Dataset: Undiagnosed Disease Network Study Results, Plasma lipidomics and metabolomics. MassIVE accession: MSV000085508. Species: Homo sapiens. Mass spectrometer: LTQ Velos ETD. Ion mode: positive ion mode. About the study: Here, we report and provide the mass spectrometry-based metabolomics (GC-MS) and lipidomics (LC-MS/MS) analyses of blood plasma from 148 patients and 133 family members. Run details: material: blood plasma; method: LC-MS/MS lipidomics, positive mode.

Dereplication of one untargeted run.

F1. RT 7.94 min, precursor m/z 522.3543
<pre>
104.1067,459 [C5H14NO+]
184.0731,1000 [C5H15NO4P+]
339.2890,32
504.3442,109 [C26H51NO6P+ (loss of H2O)]
522.3550,231 [C26H53NO7P+ precursor]
</pre>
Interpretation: lysophosphatidylcholine; LPC 18:1; C26H52NO7P; [M+H]+. The chain is known only by its carbons and double bonds.

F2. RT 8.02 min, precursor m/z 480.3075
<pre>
104.1068,277 [C5H14NO+]
124.9997,40 [C2H6O4P+]
155.0104,46 [C3H8O5P+]
181.0259,95 [C5H10O5P+]
184.0732,135 [C5H15NO4P+]
240.0995,135 [C8H19NO5P+]
265.2523,35
308.2945,89 [C20H38NO+]
339.2889,1000 [C21H39O3+]
</pre>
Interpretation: Ion formula C23H47NO7P+; adduct and structure open.

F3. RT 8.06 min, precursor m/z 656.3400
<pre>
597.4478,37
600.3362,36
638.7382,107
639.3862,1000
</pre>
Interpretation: Not annotated.

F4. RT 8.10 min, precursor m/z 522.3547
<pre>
104.1067,463 [C5H14NO+]
184.0732,1000 [C5H15NO4P+]
339.2890,34
504.3444,110 [C26H51NO6P+ (loss of H2O)]
522.3550,236 [C26H53NO7P+ precursor]
</pre>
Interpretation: Fragments are those of a lysophosphatidylcholine. Mass fits LPC 18:1, C26H52NO7P, as [M+H]+. Double-bond position and branching are not determined.

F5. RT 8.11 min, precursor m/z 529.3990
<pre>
104.1068,469 [C5H14NO+]
184.0732,1000 [C9H12O4+•]
346.3330,30
511.3880,119 [C32H51N2O3+ (loss of H2O)]
529.3979,237 [C32H53N2O4+ precursor]
</pre>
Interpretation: Precursor ion composition C32H53N2O4+; no structure assigned.

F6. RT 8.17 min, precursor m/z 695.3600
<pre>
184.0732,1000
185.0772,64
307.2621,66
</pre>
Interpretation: Level 4: C39H44F2N8O2 | [M+H]+.

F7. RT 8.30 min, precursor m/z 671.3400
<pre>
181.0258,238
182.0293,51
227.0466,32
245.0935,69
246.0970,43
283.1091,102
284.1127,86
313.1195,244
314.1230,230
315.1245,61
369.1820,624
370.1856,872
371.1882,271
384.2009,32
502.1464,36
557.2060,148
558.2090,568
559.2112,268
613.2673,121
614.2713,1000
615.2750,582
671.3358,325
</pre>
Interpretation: Unassigned.

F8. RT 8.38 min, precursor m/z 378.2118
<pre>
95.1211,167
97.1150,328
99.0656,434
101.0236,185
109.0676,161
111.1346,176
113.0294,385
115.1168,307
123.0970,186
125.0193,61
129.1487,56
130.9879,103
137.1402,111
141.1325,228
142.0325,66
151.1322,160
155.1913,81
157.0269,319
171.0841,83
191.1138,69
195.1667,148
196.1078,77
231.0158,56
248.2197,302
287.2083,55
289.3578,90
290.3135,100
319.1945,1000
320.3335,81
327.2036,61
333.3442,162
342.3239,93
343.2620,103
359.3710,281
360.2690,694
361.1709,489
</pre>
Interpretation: Unassigned.

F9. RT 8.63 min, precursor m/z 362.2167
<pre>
95.0852,157 [C7H11+]
97.0642,758 [C6H9O+]
98.9247,95
99.0437,1000 [C5H7O2+]
101.0591,528 [C5H9O2+]
109.1008,137 [C8H13+]
111.0801,197 [C7H11O+]
113.0595,633 [C6H9O2+]
115.0754,332 [C6H11O2+]
119.0851,148 [C9H11+]
121.1019,128 [C9H13+]
123.0798,284 [C8H11O+]
126.8475,80
131.0700,166 [C6H11O3+]
132.1380,239
137.0959,140 [C9H13O+]
141.0903,165 [C8H13O2+]
142.0992,141
155.0688,81
157.0858,278 [C8H13O3+]
158.0893,99
163.1100,102
173.8257,78
212.1928,80
338.2600,79
344.2600,108
</pre>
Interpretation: Ion formula C17H32NO7+; adduct and structure open.

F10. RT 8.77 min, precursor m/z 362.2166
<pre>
91.0538,112 [C7H7+]
95.0496,145 [C6H7O+]
95.0851,148 [C7H11+]
97.0644,812 [C6H9O+]
99.0437,1000 [C5H7O2+]
101.0594,535 [C5H9O2+]
109.0646,149 [C7H9O+]
109.1005,200 [C8H13+]
111.0798,212 [C7H11O+]
113.0595,721 [C6H9O2+]
115.0751,447 [C6H11O2+]
121.1010,167 [C9H13+]
121.8320,80
123.0805,485 [C8H11O+]
131.0700,189 [C6H11O3+]
132.1382,261
137.0960,162 [C9H13O+]
139.0749,191 [C8H11O2+]
141.0910,186 [C8H13O2+]
149.1313,92 [C11H17+]
151.1161,86
157.0857,246 [C8H13O3+]
169.0872,151
185.0854,91
186.8020,93
191.1799,111 [C14H23+]
243.1604,157 [C16H21NO+•]
270.2419,94
270.2634,77
274.7136,95
289.7147,90
</pre>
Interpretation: Ion formula C17H32NO7+; adduct and structure open.

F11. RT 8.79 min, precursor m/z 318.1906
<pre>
95.0852,80 [C7H11+]
97.0644,423 [C6H9O+]
99.0437,1000 [C5H7O2+]
101.0594,135 [C5H9O2+]
109.0646,54 [C7H9O+]
109.1008,43 [C8H13+]
111.0438,42 [C6H7O2+]
111.0807,36
113.0595,123 [C6H9O2+]
115.0751,377 [C6H11O2+]
121.1011,31
123.0800,102 [C8H11O+]
125.0595,46 [C7H9O2+]
137.0961,38
141.0909,83 [C8H13O2+]
142.0988,38
145.0494,64 [C6H9O4+]
157.0857,413 [C8H13O3+]
167.1066,33
169.0860,55 [C9H13O3+]
</pre>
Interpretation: C15H28NO6+; most likely C15H24O6 as [M+NH4]+. No structure assigned.

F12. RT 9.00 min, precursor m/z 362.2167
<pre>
95.0850,206 [C7H11+]
97.0644,723 [C6H9O+]
99.0437,1000 [C5H7O2+]
101.0591,436 [C5H9O2+]
109.1011,127 [C8H13+]
111.0800,294 [C7H11O+]
113.0594,541 [C6H9O2+]
115.0748,347 [C6H11O2+]
123.0801,314 [C8H11O+]
123.8335,91
131.0698,118 [C6H11O3+]
132.1382,238
157.0856,221 [C8H13O3+]
173.9029,119
201.1010,130
213.8891,83
219.2114,100
271.1646,121
274.0754,91
344.1847,92
</pre>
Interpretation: Ion formula C17H32NO7+; adduct and structure open.

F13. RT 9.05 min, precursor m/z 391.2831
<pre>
95.0851,925 [C7H11+]
96.0891,227
97.0642,439 [C6H9O+]
99.0434,730 [C5H7O2+]
106.9661,126
109.0646,195 [C7H9O+]
109.1009,786 [C8H13+]
111.0438,219 [C6H7O2+]
111.0808,203 [C7H11O+]
113.0597,311 [C6H9O2+]
114.9656,118
115.0753,306 [C6H11O2+]
121.1004,231 [C9H13+]
123.0799,253 [C8H11O+]
123.1165,1000 [C9H15+]
124.1194,202
133.8938,122
135.1173,214 [C10H15+]
137.0963,225 [C9H13O+]
137.1327,396 [C10H17+]
149.0235,207 [C8H5O3+]
151.1476,224 [C11H19+]
193.1945,215 [C14H25+]
195.1375,253 [C12H19O2+]
209.1516,160
237.1856,273 [C15H25O2+]
249.2577,187 [C18H33+]
251.2004,469 [C16H27O2+]
265.2161,530 [C17H29O2+]
279.2328,420
293.2460,235 [C19H33O2+ (loss of C5H6O2)]
321.2788,212 [C21H37O2+ (loss of C3H2O2)]
374.3492,271
</pre>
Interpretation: Ion formula C24H39O4+; adduct and structure open.

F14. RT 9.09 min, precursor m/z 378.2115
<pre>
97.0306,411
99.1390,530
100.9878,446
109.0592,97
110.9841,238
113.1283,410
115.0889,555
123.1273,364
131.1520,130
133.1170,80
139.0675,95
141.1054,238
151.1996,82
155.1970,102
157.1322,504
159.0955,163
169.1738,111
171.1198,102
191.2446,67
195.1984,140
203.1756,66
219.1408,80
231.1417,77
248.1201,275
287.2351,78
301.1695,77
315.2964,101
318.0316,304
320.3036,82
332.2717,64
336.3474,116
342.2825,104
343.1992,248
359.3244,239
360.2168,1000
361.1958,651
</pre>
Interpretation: No annotation.

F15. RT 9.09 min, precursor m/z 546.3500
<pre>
104.1069,454 [C5H14NO+]
146.9820,48 [C2H5NaO4P+]
487.2792,1000 [C23H45NaO7P+ (loss of C3H9N)]
488.2827,168
546.3537,225 [C26H54NNaO7P+ precursor]
</pre>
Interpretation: C26H54NO7P, seen as [M+Na]+: LPC 18:0. The spectrum gives chain length, not branching or attachment site.

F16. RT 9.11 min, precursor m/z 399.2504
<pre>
98.9838,113
101.0957,150
111.0439,34
123.0414,47
124.9996,62 [C2H6O4P+]
143.0102,245 [C2H8O5P+]
199.0726,1000 [C6H16O5P+]
243.0991,33 [C8H20O6P+]
267.1202,51
296.2938,55
299.1613,155 [C12H28O6P+]
309.2783,96
381.3141,58
</pre>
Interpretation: C18H39O7P, [M+H]+: Tri(butoxyethyl)phosphate or an isomer (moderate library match). CCCCOCCOP(=O)(OCCOCCCC)OCCOCCCC

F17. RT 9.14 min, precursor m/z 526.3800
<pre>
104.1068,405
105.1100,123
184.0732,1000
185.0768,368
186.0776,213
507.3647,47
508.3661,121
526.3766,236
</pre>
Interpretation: Unknown.

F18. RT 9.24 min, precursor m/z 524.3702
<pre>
104.1067,455 [C5H14NO+]
184.0731,1000 [C5H15NO4P+]
341.3046,35
506.3599,129 [C26H53NO6P+ (loss of H2O)]
524.3700,277 [C26H55NO7P+ precursor]
</pre>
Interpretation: lysophosphatidylcholine; LPC 18:0; C26H54NO7P; [M+H]+.
